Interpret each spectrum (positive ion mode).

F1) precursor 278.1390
109.1011 22
123.1174 31
131.0493 93 C9H7O+ loss of C6H13NO3
141.0707 25
145.1036 35
147.0426 22
159.0433 63 C10H7O2+ loss of C5H13NO2
159.1182 48
173.0581 46
175.0376 72
186.0657 24
187.0374 62
189.0538 240 C11H9O3+ loss of C4H11NO
190.0594 35
200.0445 21
201.0550 146 C12H9O3+ loss of C3H11NO
213.0556 28
219.1752 155
220.1743 24
228.0770 27
242.0929 26
243.1015 999 C15H15O3+ loss of H2O + NH3
244.1062 162
Annotation: Likely formula C15H16O4 ([M+NH4]+, ion C15H20NO4+). (p = 0.97). RT = 233 s

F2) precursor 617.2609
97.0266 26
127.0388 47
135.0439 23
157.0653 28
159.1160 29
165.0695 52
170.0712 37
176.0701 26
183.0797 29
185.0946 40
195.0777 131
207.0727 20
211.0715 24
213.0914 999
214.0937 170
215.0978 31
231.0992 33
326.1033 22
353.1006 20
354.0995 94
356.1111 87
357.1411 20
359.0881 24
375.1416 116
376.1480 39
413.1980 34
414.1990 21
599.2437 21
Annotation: No confident match or formula. RT = 241 s

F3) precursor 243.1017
129.0693 37 C10H9+ loss of C5H6O3
131.0489 348 C9H7O+ loss of C6H8O2
145.0619 42
155.0808 32
157.0627 41
159.0447 103 C10H7O2+ loss of C5H8O
160.0494 30
161.0613 56
173.0591 123 C11H9O2+ loss of C4H6O
175.0401 166
176.0408 34
177.0557 46
178.0581 31
185.0603 80 C12H9O2+ loss of C3H6O
187.0389 176 C11H7O3+ loss of C4H8
189.0549 543 C11H9O3+ loss of C4H6
190.0553 35
199.0350 42
201.0537 283 C12H9O3+ loss of C3H6
201.0913 31 C13H13O2+ loss of C2H2O
203.0697 51 C12H11O3+ loss of C3H4
211.0778 36
212.0796 28
213.0883 36
214.0611 29
215.0714 40 C13H11O3+ loss of C2H4
229.0845 41 C14H13O3+ loss of CH2
243.1020 999 precursor
Annotation: The ion is C15H15O3+. Likely class: Coumarins and derivatives. (p = 1.00). RT = 245 s

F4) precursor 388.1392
159.0486 16
216.0657 22 C12H10NO3+ loss of C8H12O4
228.0629 16
230.0450 45 C12H8NO4+ loss of C8H14O3
244.0603 18 C13H10NO4+ loss of C7H12O3
255.0514 15
258.0428 43
269.0696 67 C15H11NO4+•
273.0627 300 C14H11NO5+•
274.0650 63
284.0577 16
286.0721 44 C15H12NO5+ loss of C5H10O2
297.0630 155 C16H11NO5+•
298.0642 18
300.0519 144 C15H10NO6+ loss of C5H12O
301.0562 46
312.0858 397 C17H14NO5+ loss of C3H8O2
313.0917 39
316.0813 426 C16H14NO6+ loss of C4H8O
317.0861 65
349.1401 23
355.1075 18
358.0871 61
369.6788 17
370.1330 82
373.1146 23
379.0823 18
388.1386 999 precursor
Annotation: Likely formula C20H21NO7 ([M+H]+, ion C20H22NO7+). (p = 0.95). RT = 239 s

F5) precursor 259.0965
121.0285 19 C7H5O2+ loss of C8H10O2
121.0655 16 C8H9O+ loss of C7H6O3
131.0491 39 C9H7O+ loss of C6H8O3
173.0583 19
175.0365 15
177.0546 20 C10H9O3+ loss of C5H6O
187.0384 18 C11H7O3+ loss of C4H8O
189.0547 142 C11H9O3+ loss of C4H6O
201.0545 63 C12H9O3+ loss of C3H6O
202.0266 24
203.0707 15 C12H11O3+ loss of C3H4O
205.0492 74 C11H9O4+ loss of C4H6
213.0528 43
215.0331 14 C12H7O4+ loss of C3H8
217.0477 76
217.0882 19
226.0642 17
227.0689 114 C14H11O3+ loss of CH4O
229.0491 239 C13H9O4+ loss of C2H6
229.0844 15 C14H13O3+ loss of CH2O
230.0527 47
231.0659 16 C13H11O4+ loss of C2H4
231.0998 17
241.0873 15 C15H13O3+ loss of H2O
243.0591 26
243.1027 78
244.0754 42
259.0966 999 precursor
Annotation: The ion is C15H15O4+. Possibly formed in the source. (p = 1.00). RT = 242 s

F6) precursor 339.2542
85.0660 40
91.0557 48
95.0865 38
101.0611 35
105.0693 70 C8H9+
117.0717 53
119.0886 54
121.1001 81 C9H13+
131.0837 49
133.1030 60
135.1182 68
145.1003 96 C11H13+ loss of C9H22O4
147.0402 36
147.1158 108 C11H15+ loss of C9H20O4
159.1165 238 C12H15+ loss of C8H20O4
160.1240 60
161.1331 999 C12H17+ loss of C8H18O4
162.1358 124
173.1322 119 C13H17+ loss of C7H18O4
175.1474 41 C13H19+ loss of C7H16O4
177.1279 99 C12H17O+ loss of C8H18O3
179.1441 204 C12H19O+ loss of C8H16O3
201.1656 415
202.1685 84
219.1747 590 C15H23O+ loss of C5H12O3
220.1808 95
321.2448 75
339.2551 340 precursor
Annotation: Likely formula C20H34O4 ([M+H]+, ion C20H35O4+). (p = 0.90). RT = 247 s

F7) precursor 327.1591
155.0868 30
157.0690 46
163.0593 55
178.0894 32
183.0791 72 C13H11O+ loss of C7H12O3
203.0333 45 C11H7O4+ loss of C9H16
204.0170 32
211.0717 51
213.0551 57 C13H9O3+ loss of C7H14O
227.0714 57 C14H11O3+ loss of C6H12O
229.0457 29
239.0706 279 C15H11O3+ loss of C5H12O
240.8728 33
241.0491 138 C14H9O4+ loss of C6H14
242.0531 36
242.0886 32
243.0653 52 C14H11O4+ loss of C6H12
245.0845 60
253.0878 66
255.0654 90 C15H11O4+ loss of C5H12
256.0760 52
262.2497 29
271.0970 245 C16H15O4+ loss of C4H8
272.0985 66
285.1147 165
297.1132 260 C18H17O4+ loss of C2H6
298.1169 41
327.1594 999 precursor
Annotation: Likely formula C20H22O4 ([M+H]+, ion C20H23O4+). (p = 0.95). RT = 230 s.
Chance of each structure for C20H22O4 [M+H]+: Dentatin, C=CC(C)(C)c1c2c(c(OC)c3ccc(=O)oc13)C=CC(C)(C)O2: 0.29; C=CC(C)(C)c1c(OC)c2c(c3ccc(=O)oc13)OC(C)(C)C=C2: 0.17; not listed: 0.54

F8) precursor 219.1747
81.0708 301 C6H9+ loss of C9H14O
83.0486 95 C5H7O+ loss of C10H16
85.0648 178 C5H9O+ loss of C10H14
93.0701 121 C7H9+ loss of C8H14O
95.0861 327 C7H11+ loss of C8H12O
107.0865 198 C8H11+ loss of C7H12O
109.1013 411 C8H13+ loss of C7H10O
110.1064 87
119.0849 238 C9H11+ loss of C6H12O
121.1021 81 C9H13+ loss of C6H10O
129.0717 105
131.0875 171
133.1021 103 C10H13+ loss of C5H10O
135.1185 115
137.1313 87
145.1008 308 C11H13+ loss of C4H10O
147.1186 178
149.0991 81
159.0909 85
159.1174 487 C12H15+ loss of C3H8O
161.1361 117
175.1456 140
176.1183 83
191.1865 79
201.1631 996 C15H21+ loss of H2O
202.1702 176 C15H22+•
203.1775 75
219.1741 999 precursor
Annotation: The ion is C15H23O+. (p = 1.00). RT = 232 s

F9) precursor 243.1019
115.0549 31 C9H7+ loss of C6H8O3
128.0625 50
129.0701 54 C10H9+ loss of C5H6O3
131.0495 339 C9H7O+ loss of C6H8O2
132.0557 43
145.0652 33 C10H9O+ loss of C5H6O2
153.0692 27 C12H9+ loss of C3H6O3
155.0830 44
159.0449 130 C10H7O2+ loss of C5H8O
168.0586 27
169.0647 51 C12H9O+ loss of C3H6O2
173.0606 71 C11H9O2+ loss of C4H6O
175.0396 177 C10H7O3+ loss of C5H8
187.0397 166 C11H7O3+ loss of C4H8
189.0555 622 C11H9O3+ loss of C4H6
190.0603 56
197.0615 27
199.0790 31
201.0538 163 C12H9O3+ loss of C3H6
202.0598 42
203.0730 28
211.0757 31 C14H11O2+ loss of CH4O
212.0443 29
213.0534 67 C13H9O3+ loss of C2H6
213.0885 29
215.0719 41
227.0732 29
243.1015 999 precursor
Annotation: The ion is C15H15O3+. (p = 1.00). RT = 239 s

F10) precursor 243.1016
115.0523 41
129.0700 29 C10H9+ loss of C5H6O3
131.0488 346 C9H7O+ loss of C6H8O2
137.0566 22
142.0747 25
145.0652 23 C10H9O+ loss of C5H6O2
152.0610 38 C12H8+•
155.0835 50
156.0924 20
159.0435 68 C10H7O2+ loss of C5H8O
161.0620 30
167.0829 22
173.0587 90 C11H9O2+ loss of C4H6O
175.0398 63 C10H7O3+ loss of C5H8
185.0602 50 C12H9O2+ loss of C3H6O
187.0377 205 C11H7O3+ loss of C4H8
189.0546 384 C11H9O3+ loss of C4H6
190.0558 73
199.0741 28 C13H11O2+ loss of C2H4O
201.0553 100 C12H9O3+ loss of C3H6
202.0624 31
203.0711 22 C12H11O3+ loss of C3H4
211.0739 57 C14H11O2+ loss of CH4O
212.0845 21
213.0578 72
215.0716 37
227.0655 21
243.1014 999 precursor
Annotation: The ion is C15H15O3+. (p = 1.00). RT = 242 s

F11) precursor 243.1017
115.0548 52 C9H7+ loss of C6H8O3
117.0685 31
129.0676 47
131.0483 285 C9H7O+ loss of C6H8O2
141.0719 30
143.0477 43
153.0691 44 C12H9+ loss of C3H6O3
155.0862 71 C12H11+ loss of C3H4O3
159.0430 69 C10H7O2+ loss of C5H8O
171.0815 28
172.0875 44
173.0606 39 C11H9O2+ loss of C4H6O
175.0380 84 C10H7O3+ loss of C5H8
177.0551 34 C10H9O3+ loss of C5H6
185.0560 46
187.0396 140 C11H7O3+ loss of C4H8
189.0546 580 C11H9O3+ loss of C4H6
190.0587 44
199.0723 43
201.0560 217
202.0561 74
203.0705 42 C12H11O3+ loss of C3H4
212.0882 31
213.0565 36
213.0902 44 C14H13O2+ loss of CH2O
215.0695 33 C13H11O3+ loss of C2H4
227.0694 35 C14H11O3+ loss of CH4
243.1009 999 precursor
Annotation: The ion is C15H15O3+. (p = 1.00). RT = 243 s

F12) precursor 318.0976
186.0533 28
200.1091 16
214.0493 41 C12H8NO3+ loss of C4H8O3
230.0811 14
242.0454 104 C13H8NO4+ loss of C3H8O2
244.0580 22
245.0296 30
246.0404 230 C12H8NO5+ loss of C4H8O
257.0677 25
260.0532 95
282.1534 20
285.0641 36
288.0495 285 C14H10NO6+ loss of C2H6
289.0547 23
303.0749 692 C15H13NO6+•
304.0765 103
316.1078 18
318.0973 999 precursor
Annotation: Likely formula C16H15NO6 ([M+H]+, ion C16H16NO6+). (p = 0.98). RT = 223 s

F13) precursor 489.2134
133.0668 80
161.0599 521 C10H9O2+
162.0646 61
173.0955 79 C12H13O+
185.0977 76
187.0781 65
199.1131 68
205.0507 82 C11H9O4+
209.0967 59 C15H13O+
229.0896 74
259.1003 135
321.1844 63 C22H25O2+ loss of C4H8O7
337.1807 89 C22H25O3+ loss of C4H8O6
347.1674 59
369.1688 131 C22H25O5+ loss of C4H8O4
395.1474 62 C23H23O6+ loss of C3H10O3
409.2028 114 C25H29O5+ loss of CH4O4
411.1837 78
425.1980 78 C25H29O6+ loss of CH2O2 + H2O
427.2126 237 C25H31O6+ loss of CH2O3
428.2217 91 C25H32O6+•
443.2081 132 C25H31O7+ loss of CH2O2
444.2133 83 C25H32O7+•
445.2226 152 C25H33O7+ loss of CO2
453.1965 130
471.2049 225
472.2084 73
489.2128 999
Annotation: Likely formula C26H32O9 ([M+H]+, ion C26H33O9+). (p = 0.94). RT = 257 s

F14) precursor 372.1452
170.0610 24
215.0564 33
219.1736 21
228.0651 59 C13H10NO3+ loss of C7H12O3
242.0410 33
243.0525 25
252.0625 27
256.0610 87 C14H10NO4+ loss of C6H12O2
270.0793 41
282.0748 71 C16H12NO4+ loss of C4H10O2
284.0551 31 C15H10NO5+ loss of C5H12O
285.0630 203 C15H11NO5+•
286.0719 353 C15H12NO5+ loss of C5H10O
287.0749 80
296.0970 56
300.0883 221 C16H14NO5+ loss of C4H8O
301.0909 60
310.0729 33
311.0793 22
314.1049 25
324.0872 76 C18H14NO5+ loss of C2H8O
326.0956 20
339.1118 309 C19H17NO5+•
340.1165 58
354.1350 605 C20H20NO5+ loss of H2O
355.1385 81
356.1454 22
372.1459 999 precursor
Annotation: Ion formula probably C20H22NO6+. (p = 0.51). RT = 254 s

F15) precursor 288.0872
184.0384 31
216.0661 74 C12H10NO3+ loss of C3H4O2
217.0716 29
230.0450 98 C12H8NO4+ loss of C3H6O
244.0599 26
245.0678 79
273.0634 999 C14H11NO5+•
274.0658 120
288.0875 719 precursor
Annotation: Likely formula C15H13NO5 ([M+H]+, ion C15H14NO5+). (p = 1.00). RT = 246 s

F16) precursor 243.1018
115.0529 11
117.0707 13 C9H9+ loss of C6H6O3
128.0620 14
131.0490 123 C9H7O+ loss of C6H8O2
132.0537 13
145.0662 15
147.0438 11
159.0442 52 C10H7O2+ loss of C5H8O
173.0600 50 C11H9O2+ loss of C4H6O
175.0391 73 C10H7O3+ loss of C5H8
176.0440 13
185.0600 26 C12H9O2+ loss of C3H6O
187.0401 83
188.0444 12
189.0546 284 C11H9O3+ loss of C4H6
190.0589 44
199.0388 12 C12H7O3+ loss of C3H8
201.0547 113 C12H9O3+ loss of C3H6
202.0584 10
203.0707 36 C12H11O3+ loss of C3H4
211.0784 16
212.0810 17
213.0547 31 C13H9O3+ loss of C2H6
214.0618 13
215.0706 16 C13H11O3+ loss of C2H4
215.1065 17 C14H15O2+ loss of CO
228.0776 12
243.1019 999 precursor
Annotation: The ion is C15H15O3+. Likely class: Coumarins and derivatives. (p = 1.00). RT = 233 s

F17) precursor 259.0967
131.0490 31 C9H7O+ loss of C6H8O3
160.0482 12
161.0589 24 C10H9O2+ loss of C5H6O2
171.0793 12 C12H11O+ loss of C3H4O3
173.0583 23
174.0312 15
177.0542 16 C10H9O3+ loss of C5H6O
189.0546 112 C11H9O3+ loss of C4H6O
199.0715 19
201.0529 42
202.0278 28
202.0535 13
203.0344 17 C11H7O4+ loss of C4H8
205.0486 101 C11H9O4+ loss of C4H6
213.0537 23 C13H9O3+ loss of C2H6O
217.0497 39 C12H9O4+ loss of C3H6
217.0878 23
218.0585 13
227.0704 93 C14H11O3+ loss of CH4O
229.0491 274 C13H9O4+ loss of C2H6
229.0873 14
230.0562 26
231.0654 19 C13H11O4+ loss of C2H4
231.1014 16 C14H15O3+ loss of CO
243.0656 19 C14H11O4+ loss of CH4
243.0966 17
244.0755 45
259.0962 999 precursor
Annotation: The ion is C15H15O4+. (p = 1.00). RT = 260 s

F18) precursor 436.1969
85.0278 40 C4H5O2+
105.0328 25
145.0528 23
196.1115 20
200.0825 22
209.0861 22
224.1073 66 C15H14NO+
226.0863 180 C14H12NO2+
227.0898 34
256.1333 999 C16H18NO2+ loss of C6H12O6
257.1377 156
272.0957 30
274.1059 27
274.1415 204
275.1541 59
277.1068 23
297.0680 23
419.1866 20
434.1468 27
436.1942 32 precursor
Annotation: Likely formula C22H29NO8 ([M+H]+, ion C22H30NO8+). (p = 0.95). RT = 203 s

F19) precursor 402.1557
268.0607 53 C15H10NO4+ loss of C6H14O3
282.0782 31
288.0877 34
296.0551 230
297.0610 59
298.0686 22
311.0789 26
316.0822 33
326.1033 999 C18H16NO5+ loss of C3H8O2
327.1048 206
328.1105 36
384.1480 53
402.1558 217 precursor
Annotation: Likely formula C21H23NO7 ([M+H]+, ion C21H24NO7+). (p = 0.98). RT = 253 s

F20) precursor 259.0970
128.0627 17
131.0485 17 C9H7O+ loss of C6H8O3
161.0598 33 C10H9O2+ loss of C5H6O2
177.0568 23
189.0549 62 C11H9O3+ loss of C4H6O
190.0608 37
201.0542 47 C12H9O3+ loss of C3H6O
202.0252 16
202.0614 14
203.0328 29 C11H7O4+ loss of C4H8
203.0691 17 C12H11O3+ loss of C3H4O
205.0489 92 C11H9O4+ loss of C4H6
213.0546 37 C13H9O3+ loss of C2H6O
215.0697 13 C13H11O3+ loss of C2H4O
217.0492 53 C12H9O4+ loss of C3H6
217.0820 25
227.0687 81 C14H11O3+ loss of CH4O
228.0718 19
229.0493 253 C13H9O4+ loss of C2H6
229.0841 14
230.0542 34
231.0634 16
241.0849 16 C15H13O3+ loss of H2O
243.0648 42 C14H11O4+ loss of CH4
243.1010 18
244.0729 52 C14H12O4+•
245.0762 13
259.0967 999 precursor
Annotation: Likely formula C15H14O4 ([M+H]+, ion C15H15O4+). (p = 0.90). RT = 245 s.
Chance of each structure for C15H14O4 [M+H]+: Xanthoxyletin, COc1c2c(cc3oc(=O)ccc13)OC(C)(C)C=C2: 0.24; 5-Methoxyseselin, COc1cc2c(c3oc(=O)ccc13)C=CC(C)(C)O2: 0.07; not listed: 0.69

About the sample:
Organism or sample type: Citrus sinensis
Acquired on: maXis 4G
Study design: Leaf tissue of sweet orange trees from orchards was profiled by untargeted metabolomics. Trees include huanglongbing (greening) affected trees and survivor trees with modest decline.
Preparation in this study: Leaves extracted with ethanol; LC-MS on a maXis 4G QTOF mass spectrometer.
Material: leaf
Method: maXis 4G LC-MS
Extract: ethanol
Project: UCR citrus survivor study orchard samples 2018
Keywords: citrus, greening, HLB, leaf, orchard, florida
Accession: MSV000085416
